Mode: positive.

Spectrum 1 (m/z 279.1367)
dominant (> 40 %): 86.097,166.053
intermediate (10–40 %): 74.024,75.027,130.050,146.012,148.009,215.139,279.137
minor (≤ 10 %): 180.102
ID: Likely formula C11H22N2O4S ([M+H]+, ion C11H23N2O4S+). Class: Carboxylic acids and derivatives. (p = 0.94). Retention time: 0.4 min.
Possible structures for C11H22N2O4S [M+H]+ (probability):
Ile-Met(O), CCC(C)C(N)C(=O)NC(CC[S+](C)[O-])C(=O)O (32%)
CC(C)CC(N)C(=O)NC(CCS(C)=O)C(=O)O (9%)
not listed (59%)
Peaks:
74.024 = C2H4NO2+
75.027 = C3H7S+
86.097 = C5H12N+
130.050 = C5H8NO3+
166.053 = C5H12NO3S+
180.102 = C10H14NO2+ (CH9NO2S lost)
215.139 = C10H19N2O3+ (CH4OS lost)
279.137 = C11H23N2O4S+ precursor

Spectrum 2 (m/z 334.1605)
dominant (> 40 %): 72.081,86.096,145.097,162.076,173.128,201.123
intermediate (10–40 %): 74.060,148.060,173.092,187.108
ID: Likely formula C13H23N3O7 ([M+H]+, ion C13H24N3O7+). (p = 1.00). Retention time: 0.4 min.
Peaks:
72.081 = C4H10N+
74.060 = C3H8NO+
86.096 = C5H12N+
145.097 = C6H13N2O2+
148.060 = C5H10NO4+
162.076 = C6H12NO4+
173.092 = C7H13N2O3+
173.128 = C8H17N2O2+
187.108 = C8H15N2O3+
201.123 = C9H17N2O3+

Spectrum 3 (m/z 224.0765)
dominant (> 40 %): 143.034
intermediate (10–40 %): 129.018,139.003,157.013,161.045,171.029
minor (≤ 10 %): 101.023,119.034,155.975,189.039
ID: Likely formula C7H10O7 ([M+NH4]+, ion C7H14NO7+). Class: Carboxylic acids and derivatives. (p = 0.99). Retention time: 0.5 min.
Possible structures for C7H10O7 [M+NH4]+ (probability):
3-Hydroxy-3-(methoxycarbonyl)pentanedioic acid, COC(=O)C(O)(CC(=O)O)CC(=O)O (12%)
2-hydroxy-2-(2-methoxy-2-oxoethyl)butanedioic acid, COC(=O)CC(O)(CC(=O)O)C(=O)O (8%)
not listed (80%)
Peaks:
101.023 = C4H5O3+
119.034 = C4H7O4+
129.018 = C5H5O4+ (C2H9NO3 lost)
143.034 = C6H7O4+ (CH7NO3 lost)
157.013 = C6H5O5+ (CH9NO2 lost)
161.045 = C6H9O5+ (CH5NO2 lost)
171.029 = C7H7O5+ (2 H2O + NH3 lost)
189.039 = C7H9O6+ (H2O + NH3 lost)

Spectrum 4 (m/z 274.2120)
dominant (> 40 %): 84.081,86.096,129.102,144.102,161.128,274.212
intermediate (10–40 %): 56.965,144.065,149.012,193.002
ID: Likely formula C13H27N3O3 ([M+H]+, ion C13H28N3O3+). Class: Carboxylic acids and derivatives. (p = 0.95). Retention time: 0.5 min.
Peaks:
84.081 = C5H10N+
86.096 = C5H12N+
129.102 = C6H13N2O+
144.065 = C6H10NO3+
144.102 = C7H14NO2+
161.128 = C7H17N2O2+
274.212 = C13H28N3O3+ precursor

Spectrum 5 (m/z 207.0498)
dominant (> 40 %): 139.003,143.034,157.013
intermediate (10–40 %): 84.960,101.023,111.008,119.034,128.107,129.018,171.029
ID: Likely formula C7H10O7 ([M+H]+, ion C7H11O7+). Class: Carboxylic acids and derivatives. (p = 0.97). Retention time: 0.5 min.
Possible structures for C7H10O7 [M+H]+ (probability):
2-hydroxy-2-(2-methoxy-2-oxoethyl)butanedioic acid, COC(=O)CC(O)(CC(=O)O)C(=O)O (33%)
3-Hydroxy-3-(methoxycarbonyl)pentanedioic acid, COC(=O)C(O)(CC(=O)O)CC(=O)O (7%)
not listed (60%)
Peaks:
101.023 = C4H5O3+
111.008 = C5H3O3+ (C2H8O4 lost)
119.034 = C4H7O4+ (C3H4O3 lost)
129.018 = C5H5O4+ (C2H6O3 lost)
143.034 = C6H7O4+ (CH2O2 + H2O lost)
157.013 = C6H5O5+ (CH6O2 lost)
171.029 = C7H7O5+ (2 H2O lost)

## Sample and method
Source given for the study: environmental samples
Acquired on: Q Exactive
Preparation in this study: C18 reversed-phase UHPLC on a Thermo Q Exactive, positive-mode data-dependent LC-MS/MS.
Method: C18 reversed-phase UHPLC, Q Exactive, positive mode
Study: EMP 500 Metabolomics
